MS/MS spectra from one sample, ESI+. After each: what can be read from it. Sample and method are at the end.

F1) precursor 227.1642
Weak (0-10%): 210.149 / 209.080 / 193.132 / 191.170 / 169.125 / 169.085 / 167.147 / 165.130 / 153.080 / 151.112 [C10H15O+ loss of C3H8O2] / 150.137 / 150.117 / 149.133 [C11H17+ loss of C2H6O3] / 149.052 / 139.113 / 135.100 [C6H15O3+ loss of C7H8] / 133.100 / 128.116 / 125.096 / 125.082 / 123.082 / 111.085 / 99.073
Strong (10-100%): 227.165 [precursor] / 209.154 [C13H21O2+ loss of H2O] / 191.142 [C13H19O+ loss of 2 H2O] / 127.112 [C8H15O+] / 109.102 [C8H13+]
Result: Ion C13H23O3+, likely [M+H]+ of C13H22O3; structure open. RT = 3.0 min

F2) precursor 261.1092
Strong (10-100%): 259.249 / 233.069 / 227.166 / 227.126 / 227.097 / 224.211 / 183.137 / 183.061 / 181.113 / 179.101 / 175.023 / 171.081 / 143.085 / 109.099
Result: No confident match or formula. RT = 3.0 min

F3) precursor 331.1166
Weak (0-10%): 166.056 / 150.066 / 149.021 / 122.035 / 120.999 / 105.033
Strong (10-100%): 165.054 [C9H9O3+] / 149.059 [C9H9O2+] / 121.027 [C7H5O2+]
Result: Ion C18H19O6+, likely [M+H]+ of C18H18O6; structure open. Class: Benzene and substituted derivatives. RT = 4.6 min.
Possible structures for C18H18O6 [M+H]+ (probability): 0.15 O=C(OCCOCCOC(=O)c1ccc(O)cc1)c1ccccc1 (in silico); 0.03 O=C(OCCOCCOC(=O)c1ccccc1O)c1ccccc1 (in silico); 0.82 something else

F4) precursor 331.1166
Weak (0-10%): 315.124 / 166.061 / 150.058 / 149.011
Strong (10-100%): 165.053 [C9H9O3+] / 149.059 [C9H9O2+] / 121.028 [C7H5O2+] / 105.035 [C7H5O+]
Result: Ion C18H19O6+, likely [M+H]+ of C18H18O6; structure open. Class: Benzene and substituted derivatives. RT = 5.6 min.
Possible structures for C18H18O6 [M+H]+ (probability): 0.15 O=C(OCCOCCOC(=O)c1ccc(O)cc1)c1ccccc1 (in silico); 0.03 O=C(OCCOCCOC(=O)c1ccccc1O)c1ccccc1 (in silico); 0.82 something else

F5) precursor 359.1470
Weak (0-10%): 343.145 / 341.211 / 323.321 / 322.264 / 291.078 / 221.113 / 182.079 / 180.072 / 180.024 / 177.089 / 164.070 / 163.037 [C9H7O3+] / 137.093 / 129.022 / 121.025 / 106.036 / 79.988
Strong (10-100%): 179.069 [C10H11O3+] / 163.074 [C10H11O2+] / 105.034 [C7H5O+]
Result: Ion C20H23O6+, likely [M+H]+ of C20H22O6; structure open. Class: Benzene and substituted derivatives. RT = 6.3 min

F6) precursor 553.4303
Weak (0-10%): 465.382 [C25H53O7+ loss of C4H8O2] / 421.364 [C27H49O3+] / 373.239 / 327.199 [C14H31O8+] / 316.299 / 309.185 / 283.186 / 272.256 / 265.171 / 265.144 [C15H21O4+] / 239.148 [C10H23O6+] / 227.236 [C15H31O+] / 183.204 / 175.099 / 134.091 / 131.071 [C6H11O3+] / 127.145 / 113.133 [C8H17+] / 111.118 [C8H15+] / 89.060 [C4H9O2+]
Strong (10-100%): 553.431 [precursor] / 372.235 / 371.226 [C16H35O9+] / 315.288 [C19H39O3+] / 271.264 [C17H35O2+] / 221.141 / 177.113 [C8H17O4+] / 133.086 [C6H13O3+]
Result: Ion C29H61O9+, likely [M+H]+ of C29H60O9; structure open. Class: Organooxygen compounds. RT = 6.7 min.
Possible structures for C29H60O9 [M+H]+ (probability): 0.36 CCCCCCCCCCCCCOCCOCCOCCOCCOCCOCCOCCOCCO; 0.05 CC(C)CCCCCCCCCCOCCOCCOCCOCCOCCOCCOCCOCCO; 0.59 something else

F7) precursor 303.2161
Weak (0-10%): 219.162 / 202.152 / 191.096 / 159.121 / 146.089 / 144.968
Strong (10-100%): 201.149 [C11H21O3+] / 145.086 [C7H13O3+] / 89.022 [C3H5O3+]
Result: Ion C16H31O5+, likely [M+H]+ of C16H30O5; structure open. Class: Fatty Acyls. RT = 6.8 min.
Possible structures for C16H30O5 [M+H]+ (probability): 0.50 dibutyl 2-butoxybutanedioate, CCCCOC(=O)CC(OCCCC)C(=O)OCCCC; 0.15 bis(2-methylpropyl) 2-(2-methylpropoxy)butanedioate, CC(C)COC(=O)CC(OCC(C)C)C(=O)OCC(C)C; 0.35 something else

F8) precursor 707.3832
Strong (10-100%): 707.393 / 705.400 / 704.460 / 595.252 [C32H32FN8O3+] / 407.283 / 367.296 / 367.277 / 367.117 / 366.151 / 365.134 / 349.263 / 320.242 / 309.225 / 291.216 / 262.189 / 233.174 [C8H21N6O2+] / 231.161 / 204.161 / 191.124 / 175.132 / 166.128 / 157.075 / 117.094 / 117.074 / 115.076 [C6H11O2+] / 101.097 [C6H13O+] / 99.078 / 87.045 [C4H7O2+]
Result: Formula only (level 4): C40H47FN8O3, [M+H]+. RT = 8.4 min

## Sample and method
Source: Homo sapiens
MS platform: maXis
Method: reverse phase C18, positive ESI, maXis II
Material: skin swab
Clinical group: deceased
Extract: 80% methanol
Treatment: decomposition of donor body outdoors
Study: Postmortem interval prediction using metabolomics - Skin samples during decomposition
